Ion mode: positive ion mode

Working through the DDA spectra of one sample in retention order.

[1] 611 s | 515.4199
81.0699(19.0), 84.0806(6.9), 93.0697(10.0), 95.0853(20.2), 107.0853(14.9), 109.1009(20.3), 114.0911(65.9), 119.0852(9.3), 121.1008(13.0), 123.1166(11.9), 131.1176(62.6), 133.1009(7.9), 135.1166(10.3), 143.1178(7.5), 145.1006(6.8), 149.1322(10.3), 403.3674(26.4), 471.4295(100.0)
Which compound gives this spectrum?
Ion C32H55N2O3+, likely [M+H]+ of C32H54N2O3; structure open. Likely class: Prenol lipids. Confidence 0.91.
Peak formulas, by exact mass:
  471.4295 C31H55N2O+ (CO2 lost)
  403.3674 C26H47N2O+
  149.1322 C11H17+
  143.1178 C7H15N2O+
  135.1166 C10H15+
  131.1176 C6H15N2O+
  123.1166 C9H15+
  119.0852 C9H11+
  114.0911 C6H12NO+
  109.1009 C8H13+
  107.0853 C8H11+
  95.0853 C7H11+
  93.0697 C7H9+
  84.0806 C5H10N+
  81.0699 C6H9+

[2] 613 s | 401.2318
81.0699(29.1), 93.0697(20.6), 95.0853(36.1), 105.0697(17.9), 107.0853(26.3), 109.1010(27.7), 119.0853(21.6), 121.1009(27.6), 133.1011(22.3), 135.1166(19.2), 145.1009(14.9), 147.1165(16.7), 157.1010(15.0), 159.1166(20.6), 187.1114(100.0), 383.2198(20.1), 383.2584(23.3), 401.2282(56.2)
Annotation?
The ion is C24H33O5+. Confidence 0.98.
Peak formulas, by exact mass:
  401.2282 C24H33O5+ (precursor)
  383.2198 C24H31O4+ (H2O lost)
  187.1114 C13H15O+
  157.1010 C12H13+
  147.1165 C11H15+
  135.1166 C10H15+
  119.0853 C9H11+
  109.1010 C8H13+
  107.0853 C8H11+
  105.0697 C8H9+
  95.0853 C7H11+
  93.0697 C7H9+
  81.0699 C6H9+

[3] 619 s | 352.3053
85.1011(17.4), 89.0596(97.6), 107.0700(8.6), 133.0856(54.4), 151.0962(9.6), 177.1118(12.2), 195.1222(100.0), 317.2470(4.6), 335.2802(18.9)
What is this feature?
Ion C18H42NO5+, likely [M+NH4]+ of C18H38O5; structure open. Likely class: Organooxygen compounds. Confidence 0.97.
Peak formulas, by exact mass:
  195.1222 C8H19O5+
  151.0962 C6H15O4+
  107.0700 C4H11O3+
  85.1011 C6H13+
Structure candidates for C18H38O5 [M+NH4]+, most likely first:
  2-[2-[2-(2-decoxyethoxy)ethoxy]ethoxy]ethanol, CCCCCCCCCCOCCOCCOCCOCCO 0.37
  2-[2-[2-[2-(8-methylnonoxy)ethoxy]ethoxy]ethoxy]ethanol, CC(C)CCCCCCCOCCOCCOCCOCCO 0.05
  other 0.58

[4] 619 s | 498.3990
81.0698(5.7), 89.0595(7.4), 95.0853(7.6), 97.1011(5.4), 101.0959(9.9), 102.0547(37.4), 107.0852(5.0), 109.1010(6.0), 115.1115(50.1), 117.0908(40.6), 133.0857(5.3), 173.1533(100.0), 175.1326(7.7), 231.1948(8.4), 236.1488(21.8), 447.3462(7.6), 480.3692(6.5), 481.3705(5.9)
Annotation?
The ion is C25H56NO8+. Likely class: Organooxygen compounds. Confidence 0.96.
Peak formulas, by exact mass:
  236.1488 C10H22NO5+
  231.1948 C13H27O3+
  175.1326 C9H19O3+
  173.1533 C10H21O2+
  117.0908 C6H13O2+
  115.1115 C7H15O+
  109.1010 C8H13+
  107.0852 C8H11+
  101.0959 C6H13O+
  97.1011 C7H13+
  95.0853 C7H11+
  89.0595 C4H9O2+
  81.0698 C6H9+

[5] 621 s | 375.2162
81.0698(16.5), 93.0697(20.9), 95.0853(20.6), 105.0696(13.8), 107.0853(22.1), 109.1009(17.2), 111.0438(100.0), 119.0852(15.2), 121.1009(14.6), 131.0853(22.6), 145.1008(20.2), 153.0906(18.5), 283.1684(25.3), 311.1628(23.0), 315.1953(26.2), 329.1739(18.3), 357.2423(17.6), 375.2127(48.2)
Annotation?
The ion is C22H31O5+. Confidence 1.00.
Peak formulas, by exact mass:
  375.2127 C22H31O5+ (precursor)
  329.1739 C20H25O4+ (C2H6O lost)
  315.1953 C20H27O3+ (C2H4O2 lost)
  311.1628 C20H23O3+ (C2H8O2 lost)
  283.1684 C19H23O2+ (C3H8O3 lost)
  153.0906 C9H13O2+
  131.0853 C10H11+
  119.0852 C9H11+
  111.0438 C6H7O2+
  109.1009 C8H13+
  107.0853 C8H11+
  105.0696 C8H9+
  95.0853 C7H11+
  93.0697 C7H9+
  81.0698 C6H9+

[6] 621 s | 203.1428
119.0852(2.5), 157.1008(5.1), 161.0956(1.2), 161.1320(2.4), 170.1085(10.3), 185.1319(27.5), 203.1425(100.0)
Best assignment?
The ion is C14H19O+. Confidence 1.00.
Peak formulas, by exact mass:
  203.1425 C14H19O+ (precursor)
  185.1319 C14H17+ (H2O lost)
  170.1085 C13H14+•
  161.1320 C12H17+ (C2H2O lost)
  161.0956 C11H13O+ (C3H6 lost)
  157.1008 C12H13+ (C2H6O lost)
  119.0852 C9H11+ (C5H8O lost)

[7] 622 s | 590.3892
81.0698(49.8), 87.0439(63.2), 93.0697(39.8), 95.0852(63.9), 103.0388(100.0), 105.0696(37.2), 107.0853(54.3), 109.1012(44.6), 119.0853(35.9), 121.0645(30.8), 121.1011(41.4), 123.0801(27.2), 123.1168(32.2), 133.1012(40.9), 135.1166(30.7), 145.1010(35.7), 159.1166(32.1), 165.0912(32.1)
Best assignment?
Ion C30H56NO10+, likely [M+NH4]+ of C30H52O10; structure open. Confidence 0.93.
Peak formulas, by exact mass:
  165.0912 C10H13O2+
  135.1166 C10H15+
  123.1168 C9H15+
  123.0801 C8H11O+
  121.0645 C8H9O+
  119.0853 C9H11+
  109.1012 C8H13+
  107.0853 C8H11+
  105.0696 C8H9+
  103.0388 C4H7O3+
  95.0852 C7H11+
  93.0697 C7H9+
  87.0439 C4H7O2+
  81.0698 C6H9+

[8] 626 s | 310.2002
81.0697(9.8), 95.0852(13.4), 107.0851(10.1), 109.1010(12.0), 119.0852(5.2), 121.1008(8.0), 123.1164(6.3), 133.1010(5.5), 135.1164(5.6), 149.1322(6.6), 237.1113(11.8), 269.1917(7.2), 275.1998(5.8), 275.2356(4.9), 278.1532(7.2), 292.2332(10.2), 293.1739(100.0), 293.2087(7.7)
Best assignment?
Ion C17H28NO4+, likely [M+NH4]+ of C17H24O4; structure open. Confidence 0.90.
Peak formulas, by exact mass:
  293.1739 C17H25O4+ (NH3 lost)
  237.1113 C13H17O4+ (C4H11N lost)
  149.1322 C11H17+
  135.1164 C10H15+
  123.1164 C9H15+
  119.0852 C9H11+
  109.1010 C8H13+
  107.0851 C8H11+
  95.0852 C7H11+
  81.0697 C6H9+

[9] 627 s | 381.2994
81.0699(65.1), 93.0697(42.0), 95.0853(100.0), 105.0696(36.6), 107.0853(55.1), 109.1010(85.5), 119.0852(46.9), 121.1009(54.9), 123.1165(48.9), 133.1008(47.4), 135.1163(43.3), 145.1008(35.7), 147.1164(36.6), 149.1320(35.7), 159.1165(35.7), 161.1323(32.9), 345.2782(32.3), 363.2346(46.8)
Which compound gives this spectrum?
Ion C23H41O4+, likely [M+H]+ of C23H40O4; structure open. Confidence 0.72.
Peak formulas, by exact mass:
  345.2782 C23H37O2+ (2 H2O lost)
  161.1323 C12H17+
  149.1320 C11H17+
  147.1164 C11H15+
  135.1163 C10H15+
  123.1165 C9H15+
  119.0852 C9H11+
  109.1010 C8H13+
  107.0853 C8H11+
  105.0696 C8H9+
  95.0853 C7H11+
  93.0697 C7H9+
  81.0699 C6H9+

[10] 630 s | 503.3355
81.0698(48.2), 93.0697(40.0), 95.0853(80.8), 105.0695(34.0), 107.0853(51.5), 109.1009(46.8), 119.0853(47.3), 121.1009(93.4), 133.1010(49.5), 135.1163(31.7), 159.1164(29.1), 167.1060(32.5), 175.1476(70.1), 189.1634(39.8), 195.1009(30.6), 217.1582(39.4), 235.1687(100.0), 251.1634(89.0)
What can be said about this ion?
The ion is C30H47O6+. Confidence 1.00.
Peak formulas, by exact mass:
  251.1634 C15H23O3+
  235.1687 C15H23O2+
  217.1582 C15H21O+
  195.1009 C11H15O3+
  189.1634 C14H21+
  175.1476 C13H19+
  167.1060 C10H15O2+
  135.1163 C10H15+
  119.0853 C9H11+
  109.1009 C8H13+
  107.0853 C8H11+
  105.0695 C8H9+
  95.0853 C7H11+
  93.0697 C7H9+
  81.0698 C6H9+

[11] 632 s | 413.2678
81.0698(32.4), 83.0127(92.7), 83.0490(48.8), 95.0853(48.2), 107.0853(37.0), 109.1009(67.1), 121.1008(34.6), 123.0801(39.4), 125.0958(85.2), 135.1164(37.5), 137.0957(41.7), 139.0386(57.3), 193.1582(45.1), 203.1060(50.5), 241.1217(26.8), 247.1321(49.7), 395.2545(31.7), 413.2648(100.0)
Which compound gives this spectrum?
Unassigned.

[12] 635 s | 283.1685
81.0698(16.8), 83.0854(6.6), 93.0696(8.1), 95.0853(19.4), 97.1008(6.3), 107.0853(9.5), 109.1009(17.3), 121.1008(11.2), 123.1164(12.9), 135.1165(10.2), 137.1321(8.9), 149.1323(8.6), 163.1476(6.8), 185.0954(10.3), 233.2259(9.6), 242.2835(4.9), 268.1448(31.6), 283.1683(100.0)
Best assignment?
The ion is C19H23O2+. Confidence 0.91.
Peak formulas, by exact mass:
  283.1683 C19H23O2+ (precursor)
  268.1448 C18H20O2+•
  185.0954 C13H13O+ (C6H10O lost)
  163.1476 C12H19+
  149.1323 C11H17+
  137.1321 C10H17+
  135.1165 C10H15+
  123.1164 C9H15+
  109.1009 C8H13+
  107.0853 C8H11+
  97.1008 C7H13+
  95.0853 C7H11+
  93.0696 C7H9+
  83.0854 C6H11+
  81.0698 C6H9+

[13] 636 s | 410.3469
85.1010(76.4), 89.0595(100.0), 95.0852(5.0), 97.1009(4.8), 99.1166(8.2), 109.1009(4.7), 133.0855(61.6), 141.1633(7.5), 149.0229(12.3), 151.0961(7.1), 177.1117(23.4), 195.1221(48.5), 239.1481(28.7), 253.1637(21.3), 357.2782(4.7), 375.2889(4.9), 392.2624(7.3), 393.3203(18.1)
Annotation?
Ion C21H48NO6+, likely [M+NH4]+ of C21H44O6; structure open. Confidence 0.97.
Peak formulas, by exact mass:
  393.3203 C21H45O6+ (NH3 lost)
  253.1637 C11H25O6+
  239.1481 C10H23O6+
  195.1221 C8H19O5+
  151.0961 C6H15O4+
  141.1633 C10H21+
  109.1009 C8H13+
  99.1166 C7H15+
  97.1009 C7H13+
  95.0852 C7H11+
  85.1010 C6H13+
Structure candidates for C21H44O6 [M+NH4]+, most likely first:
  2-[2-[2-[2-(2-undecoxyethoxy)ethoxy]ethoxy]ethoxy]ethanol, CCCCCCCCCCCOCCOCCOCCOCCOCCO 0.11
  CCCCCCCCCCOCC(C)OCCOCCOCCOCCO (in silico) 0.06
  CCCCCCCCCCOCCCOCCOCCOCCOCCO (in silico) 0.05
  other 0.78

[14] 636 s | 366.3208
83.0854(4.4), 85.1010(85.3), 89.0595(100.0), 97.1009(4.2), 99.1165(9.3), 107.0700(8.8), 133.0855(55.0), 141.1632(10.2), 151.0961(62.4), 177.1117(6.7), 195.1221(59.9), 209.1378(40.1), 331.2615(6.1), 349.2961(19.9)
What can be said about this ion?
Ion C19H44NO5+, likely [M+NH4]+ of C19H40O5; structure open. Confidence 0.94.
Peak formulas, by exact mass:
  209.1378 C9H21O5+
  195.1221 C8H19O5+
  151.0961 C6H15O4+
  141.1632 C10H21+
  107.0700 C4H11O3+
  99.1165 C7H15+
  97.1009 C7H13+
  85.1010 C6H13+
  83.0854 C6H11+
Structure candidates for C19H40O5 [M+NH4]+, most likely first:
  2-[2-[2-(2-undecoxyethoxy)ethoxy]ethoxy]ethanol, CCCCCCCCCCCOCCOCCOCCOCCO 0.49
  other 0.51

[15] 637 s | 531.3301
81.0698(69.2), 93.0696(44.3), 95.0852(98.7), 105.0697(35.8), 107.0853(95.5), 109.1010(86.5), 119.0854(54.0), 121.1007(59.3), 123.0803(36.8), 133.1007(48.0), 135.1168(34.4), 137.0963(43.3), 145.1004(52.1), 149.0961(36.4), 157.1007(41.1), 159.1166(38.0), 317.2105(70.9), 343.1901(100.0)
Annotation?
The ion is C31H47O7+. Confidence 0.94.
Peak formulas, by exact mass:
  343.1901 C21H27O4+
  317.2105 C20H29O3+
  157.1007 C12H13+
  149.0961 C10H13O+
  137.0963 C9H13O+
  135.1168 C10H15+
  123.0803 C8H11O+
  119.0854 C9H11+
  109.1010 C8H13+
  107.0853 C8H11+
  105.0697 C8H9+
  95.0852 C7H11+
  93.0696 C7H9+
  81.0698 C6H9+

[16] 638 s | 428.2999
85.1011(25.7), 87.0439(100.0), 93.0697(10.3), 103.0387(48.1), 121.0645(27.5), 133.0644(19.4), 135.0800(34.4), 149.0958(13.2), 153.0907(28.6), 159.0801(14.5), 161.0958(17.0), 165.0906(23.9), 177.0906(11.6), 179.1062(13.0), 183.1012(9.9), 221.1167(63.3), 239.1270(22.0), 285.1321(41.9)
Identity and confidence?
The ion is C23H42NO6+. Confidence 0.98.
Peak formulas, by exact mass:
  285.1321 C14H21O6+
  239.1270 C13H19O4+
  221.1167 C13H17O3+
  183.1012 C10H15O3+
  179.1062 C11H15O2+
  177.0906 C11H13O2+
  165.0906 C10H13O2+
  161.0958 C11H13O+
  159.0801 C11H11O+
  153.0907 C9H13O2+
  149.0958 C10H13O+
  135.0800 C9H11O+
  133.0644 C9H9O+
  121.0645 C8H9O+
  103.0387 C4H7O3+
  93.0697 C7H9+
  87.0439 C4H7O2+
  85.1011 C6H13+

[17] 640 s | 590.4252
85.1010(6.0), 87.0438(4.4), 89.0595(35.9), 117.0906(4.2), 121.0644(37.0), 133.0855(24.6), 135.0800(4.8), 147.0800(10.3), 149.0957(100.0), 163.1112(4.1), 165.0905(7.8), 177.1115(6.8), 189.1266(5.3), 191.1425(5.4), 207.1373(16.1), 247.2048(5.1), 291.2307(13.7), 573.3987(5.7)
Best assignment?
Ion C31H60NO9+, likely [M+NH4]+ of C31H56O9; structure open. Confidence 0.70.
Peak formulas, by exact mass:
  573.3987 C31H57O9+ (NH3 lost)
  291.2307 C19H31O2+
  247.2048 C17H27O+
  207.1373 C13H19O2+
  191.1425 C13H19O+
  189.1266 C13H17O+
  165.0905 C10H13O2+
  163.1112 C11H15O+
  149.0957 C10H13O+
  147.0800 C10H11O+
  135.0800 C9H11O+
  121.0644 C8H9O+
  117.0906 C6H13O2+
  87.0438 C4H7O2+
  85.1010 C6H13+
Structure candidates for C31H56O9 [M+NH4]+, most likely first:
  CCCCCCCCCc1ccc(OCCOCCOCCOCCOCCOCCOCCOCCO)cc1 0.27
  CCCCCCCCCc1ccccc1OCCOCCOCCOCCOCCOCCOCCOCCO 0.05
  CCCCCCC(C)(C)c1ccc(OCCOCCOCCOCCOCCOCCOCCOCCO)cc1 0.04
  other 0.64

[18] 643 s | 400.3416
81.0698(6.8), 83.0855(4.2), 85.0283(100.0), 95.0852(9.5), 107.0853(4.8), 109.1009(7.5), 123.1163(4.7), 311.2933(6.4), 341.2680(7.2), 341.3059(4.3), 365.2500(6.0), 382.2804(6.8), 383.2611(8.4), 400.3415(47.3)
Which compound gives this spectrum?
[M+H]+ of CAR 16:0, C23H45NO4 (rule-based lipid annotation).
Peak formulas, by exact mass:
  400.3415 C23H46NO4+ (precursor)
  341.2680 C20H37O4+ (C3H9N lost)
  311.2933 C20H39O2+ (C3H7NO2 lost)
  123.1163 C9H15+
  109.1009 C8H13+
  107.0853 C8H11+
  95.0852 C7H11+
  85.0283 C4H5O2+
  83.0855 C6H11+
  81.0698 C6H9+

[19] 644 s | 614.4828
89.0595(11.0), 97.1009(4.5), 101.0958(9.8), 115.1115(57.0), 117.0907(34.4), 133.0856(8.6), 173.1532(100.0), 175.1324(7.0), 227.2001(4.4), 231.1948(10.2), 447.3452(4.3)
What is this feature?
Ion C31H68NO10+, likely [M+NH4]+ of C31H64O10; structure open. Confidence 0.97.
Peak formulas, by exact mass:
  231.1948 C13H27O3+
  227.2001 C14H27O2+
  175.1324 C9H19O3+
  173.1532 C10H21O2+
  117.0907 C6H13O2+
  115.1115 C7H15O+
  101.0958 C6H13O+
  97.1009 C7H13+
  89.0595 C4H9O2+
Structure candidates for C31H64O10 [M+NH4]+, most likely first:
  CCCCOCC(C)OCC(C)OCC(C)OCC(C)OCC(C)OCC(C)OCC(C)OCC(C)OCC(C)O 0.43
  CCCCOC(C)COC(C)COC(C)COC(C)COC(C)COC(C)COC(C)COC(C)COC(C)CO 0.14
  other 0.43

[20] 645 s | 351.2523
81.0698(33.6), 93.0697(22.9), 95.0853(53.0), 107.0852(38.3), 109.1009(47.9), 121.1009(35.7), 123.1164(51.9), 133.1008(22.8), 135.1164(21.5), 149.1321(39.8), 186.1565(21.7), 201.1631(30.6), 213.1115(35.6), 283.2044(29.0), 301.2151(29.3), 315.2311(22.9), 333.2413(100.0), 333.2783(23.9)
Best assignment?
Ion C21H35O4+, likely [M+H]+ of C21H34O4; structure open. Confidence 0.87.
Peak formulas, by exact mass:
  333.2413 C21H33O3+ (H2O lost)
  315.2311 C21H31O2+ (2 H2O lost)
  301.2151 C20H29O2+ (CH6O2 lost)
  283.2044 C20H27O+ (CH8O3 lost)
  213.1115 C11H17O4+
  201.1631 C15H21+
  149.1321 C11H17+
  135.1164 C10H15+
  123.1164 C9H15+
  109.1009 C8H13+
  107.0852 C8H11+
  95.0853 C7H11+
  93.0697 C7H9+
  81.0698 C6H9+
